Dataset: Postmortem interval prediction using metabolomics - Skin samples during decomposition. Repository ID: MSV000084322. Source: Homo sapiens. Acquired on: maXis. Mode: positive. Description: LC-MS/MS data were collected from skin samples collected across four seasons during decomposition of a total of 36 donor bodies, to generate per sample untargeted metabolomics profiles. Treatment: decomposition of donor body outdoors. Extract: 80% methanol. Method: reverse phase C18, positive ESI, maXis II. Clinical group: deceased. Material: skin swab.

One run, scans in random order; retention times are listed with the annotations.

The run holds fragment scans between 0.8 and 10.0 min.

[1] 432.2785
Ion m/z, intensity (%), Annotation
89.0570, 6, 
104.0735, 3, 
133.0879, 9, 
151.0755, 3, 
177.0712, 3, 
177.1084, 7, 
178.1166, 3, 
192.0879, 3, 
197.0213, 4, 
201.1326, 3, 
221.1040, 3, 
221.1326, 4, 
223.0905, 4, 
225.1043, 6, 
233.0681, 6, 
234.0875, 3, 
242.1619, 3, 
261.1138, 5, 
263.0848, 3, 
265.1467, 4, 
303.0747, 7, 
314.1412, 3, 
327.1977, 3, 
415.1773, 11, 
415.2502, 100, C18H39O10+ (loss of NH3)
416.2552, 17, 
417.2643, 3, 
432.2799, 53, C18H42NO10+ (precursor)
[2] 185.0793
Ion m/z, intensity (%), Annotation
85.0259, 2, 
95.0128, 1, 
121.0629, 3, 
122.0710, 3, 
125.0609, 6, C7H9O2+ (loss of C2H4O2)
126.0012, 1, 
126.0647, 2, 
151.0764, 2, 
153.0239, 3, 
153.0535, 37, C8H9O3+ (loss of CH4O)
154.0616, 13, 
155.0259, 6, 
155.0444, 3, 
158.0995, 2, 
166.0894, 2, 
167.1103, 2, 
169.0377, 3, 
169.0803, 3, 
170.0513, 9, 
171.0531, 3, 
185.0793, 100, C9H13O4+ (precursor)
[3] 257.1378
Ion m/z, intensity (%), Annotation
105.0670, 7, 
109.0577, 6, 
112.0847, 7, 
117.0325, 10, C8H5O+
133.0437, 8, 
133.0663, 32, C9H9O+
134.0725, 9, 
137.0377, 12, 
137.0606, 100, C8H9O2+
138.0590, 7, 
163.0775, 17, 
165.0899, 75, C10H13O2+ (loss of C3H8O3)
166.0935, 28, 
175.0917, 6, 
175.1176, 8, 
181.0608, 8, 
182.0927, 7, 
183.0637, 10, C9H11O4+ (loss of C4H10O)
183.1021, 81, C10H15O3+ (loss of C3H6O2)
184.1066, 11, 
189.0770, 9, C8H13O5+ (loss of C5H8)
213.1132, 7, C11H17O4+ (loss of C2H4O)
221.0850, 11, 
237.1651, 7, 
239.1296, 15, C13H19O4+ (loss of H2O)
240.1211, 8, 
240.1713, 10, 
257.1377, 65, C13H21O5+ (precursor)
[4] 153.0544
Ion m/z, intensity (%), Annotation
93.0119, 9, 
93.0318, 51, C6H5O+ (loss of C2H4O2)
111.0487, 11, 
125.0611, 6, C7H9O2+ (loss of CO)
125.0892, 7, 
134.0561, 10, 
135.1182, 10, 
153.0560, 100, C8H9O3+ (precursor)
[5] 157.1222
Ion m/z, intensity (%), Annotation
83.0456, 13, 
93.0596, 22, 
97.0646, 38, C6H9O+ (loss of C3H8O)
99.0452, 25, C5H7O2+ (loss of C4H10)
110.1070, 30, 
127.0653, 21, 
139.1112, 32, C9H15O+ (loss of H2O)
157.1208, 100, C9H17O2+ (precursor)

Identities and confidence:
1 (432.2785): Ion formula C18H42NO10+; adduct and structure open. This ion alone may not settle the call. Retention time: 2.6 min.
2 (185.0793): Ion formula C9H13O4+; adduct and structure open. Class: Phenols. May be an in-source fragment. Retention time: 2.3 min.
3 (257.1378): Tentative composition C13H21O5+. Retention time: 2.3 min.
4 (153.0544): Likely formula C8H8O3 ([M+H]+, ion C8H9O3+). Retention time: 2.5 min.
Candidates for C8H8O3 [M+H]+, with the chance of each: Vanillin, COc1cc(C=O)ccc1O: 34%; (5-methylidene-4-oxocyclopent-2-en-1-yl) acetate, C=C1C(=O)C=CC1OC(C)=O: 5%; (4-oxocyclohexa-2,5-dien-1-yl) acetate, CC(=O)OC1C=CC(=O)C=C1: 5%; 3-Methylsalicylic acid, Cc1cccc(C(=O)O)c1O: 3%; not listed: 53%
5 (157.1222): Likely formula C9H16O2 ([M+H]+, ion C9H17O2+). Retention time: 4.5 min.
Candidates for C9H16O2 [M+H]+, with the chance of each: Allyl 2-ethylbutyrate, C=CCOC(=O)C(CC)CC: 43%; ethyl 2-heptenoate, CCCCC=CC(=O)OCC: 4%; 2-(2,3-dihydrofuran-5-yl)pentan-2-ol, CCCC(C)(O)C1=CCCO1: 3%; not listed: 50%
